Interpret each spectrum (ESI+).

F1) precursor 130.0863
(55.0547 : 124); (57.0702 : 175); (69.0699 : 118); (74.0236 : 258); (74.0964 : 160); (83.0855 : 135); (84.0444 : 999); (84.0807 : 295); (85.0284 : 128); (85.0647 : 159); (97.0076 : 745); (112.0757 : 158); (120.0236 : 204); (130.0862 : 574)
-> Main product ions: 84.0807 C5H10N+, 84.0444 C4H6NO+. Ion formula C6H12NO2+; adduct and structure open. (p = 0.98). Retention time: 106 s.

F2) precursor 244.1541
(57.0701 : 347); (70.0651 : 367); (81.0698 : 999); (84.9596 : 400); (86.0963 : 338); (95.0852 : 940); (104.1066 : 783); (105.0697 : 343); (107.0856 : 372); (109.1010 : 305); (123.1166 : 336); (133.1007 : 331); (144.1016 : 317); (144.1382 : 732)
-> Fragment formulas: 95.0852 C7H11+, 81.0698 C6H9+. Ion formula C12H22NO4+; adduct and structure open. (p = 0.99). Retention time: 159 s.

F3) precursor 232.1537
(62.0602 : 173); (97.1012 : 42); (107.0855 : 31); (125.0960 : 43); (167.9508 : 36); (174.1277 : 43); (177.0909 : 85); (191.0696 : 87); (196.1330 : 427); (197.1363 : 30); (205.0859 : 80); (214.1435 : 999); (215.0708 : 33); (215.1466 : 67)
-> Fragments: 214.1435 C11H20NO3+, 196.1330 C11H18NO2+. Ion formula C11H22NO4+; adduct and structure open. (p = 1.00). Retention time: 166 s.

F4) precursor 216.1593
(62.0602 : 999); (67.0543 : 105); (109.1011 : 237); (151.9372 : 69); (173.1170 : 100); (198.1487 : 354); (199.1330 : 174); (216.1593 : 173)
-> Fragment formulas: 198.1487 C11H20NO2+, 62.0602 C2H8NO+. Likely formula C11H21NO3 ([M+H]+, ion C11H22NO3+). (p = 0.98). Retention time: 169 s.
Chance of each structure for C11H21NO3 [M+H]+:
- 11% O=CCCCCCCCC(=O)NCCO (in silico)
- 7% CC(=O)CCCCCCC(=O)NCCO (in silico)
- 82% something else

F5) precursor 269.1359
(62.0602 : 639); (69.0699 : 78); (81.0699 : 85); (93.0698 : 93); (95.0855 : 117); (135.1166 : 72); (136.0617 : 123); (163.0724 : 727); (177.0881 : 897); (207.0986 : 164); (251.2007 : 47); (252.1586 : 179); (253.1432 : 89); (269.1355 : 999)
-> Ion formula C12H22NaO5+; adduct and structure open. This ion alone may not settle the call. (p = 0.97). Retention time: 204 s.

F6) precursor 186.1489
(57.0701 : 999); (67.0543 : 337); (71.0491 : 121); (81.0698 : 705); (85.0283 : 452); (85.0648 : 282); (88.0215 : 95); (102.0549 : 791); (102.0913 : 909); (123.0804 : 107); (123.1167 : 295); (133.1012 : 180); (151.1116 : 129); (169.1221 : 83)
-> Ion formula C10H20NO2+; adduct and structure open. (p = 1.00). Retention time: 207 s.

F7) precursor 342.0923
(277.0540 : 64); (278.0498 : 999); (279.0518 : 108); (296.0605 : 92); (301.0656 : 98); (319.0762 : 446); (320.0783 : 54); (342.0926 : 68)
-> Not annotated. Retention time: 233 s.

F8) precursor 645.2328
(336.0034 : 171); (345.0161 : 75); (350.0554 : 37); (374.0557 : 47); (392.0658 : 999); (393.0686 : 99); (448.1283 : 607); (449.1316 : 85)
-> Unassigned. Retention time: 239 s.

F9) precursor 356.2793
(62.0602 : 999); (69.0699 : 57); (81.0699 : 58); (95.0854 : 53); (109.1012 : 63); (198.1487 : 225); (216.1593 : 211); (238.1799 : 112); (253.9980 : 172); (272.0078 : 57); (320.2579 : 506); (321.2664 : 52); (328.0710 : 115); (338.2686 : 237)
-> Assigned ions: 338.2686 C20H36NO3+, 320.2579 C20H34NO2+, 198.1487 C11H20NO2+, 62.0602 C2H8NO+. Likely formula C20H37NO4 ([M+H]+, ion C20H38NO4+). Class: Organonitrogen compounds. (p = 0.89). Retention time: 248 s.

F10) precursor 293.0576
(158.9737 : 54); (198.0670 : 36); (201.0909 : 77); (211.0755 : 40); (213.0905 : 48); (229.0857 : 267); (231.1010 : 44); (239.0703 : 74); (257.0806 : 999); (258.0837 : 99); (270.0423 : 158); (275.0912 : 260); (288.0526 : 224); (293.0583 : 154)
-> No annotation. Retention time: 248 s.

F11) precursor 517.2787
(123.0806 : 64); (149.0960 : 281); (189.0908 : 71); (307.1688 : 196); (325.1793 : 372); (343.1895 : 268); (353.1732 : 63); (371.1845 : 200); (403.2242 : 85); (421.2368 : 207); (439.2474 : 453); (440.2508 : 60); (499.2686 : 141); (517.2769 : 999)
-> Assigned ions: 439.2474 C27H35O5+, 343.1895 C21H27O4+, 325.1793 C21H25O3+, 149.0960 C10H13O+. Ion formula C29H41O8+; adduct and structure open. (p = 0.97). Retention time: 250 s.

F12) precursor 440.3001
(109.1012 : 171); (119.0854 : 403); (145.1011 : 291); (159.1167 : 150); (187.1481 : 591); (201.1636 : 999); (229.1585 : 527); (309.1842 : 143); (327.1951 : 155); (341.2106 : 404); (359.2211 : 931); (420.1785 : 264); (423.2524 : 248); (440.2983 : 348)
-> Fragments: 359.2211 C22H31O4+, 341.2106 C22H29O3+, 229.1585 C16H21O+, 201.1636 C15H21+, 187.1481 C14H19+, 119.0854 C9H11+. Likely formula C24H38O6 ([M+NH4]+, ion C24H42NO6+). (p = 0.94). Retention time: 266 s.

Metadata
Acquired on: Q Exactive
Preparation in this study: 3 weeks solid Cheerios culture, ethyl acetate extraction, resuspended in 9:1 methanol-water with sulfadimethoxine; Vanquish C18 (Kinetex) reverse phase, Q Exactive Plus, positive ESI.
Sample metadata: extract: ethyl acetate; method: C18 reverse phase, positive ESI, Q Exactive; run type: standard
Title: Chemical and Genetic Fungal Diversity
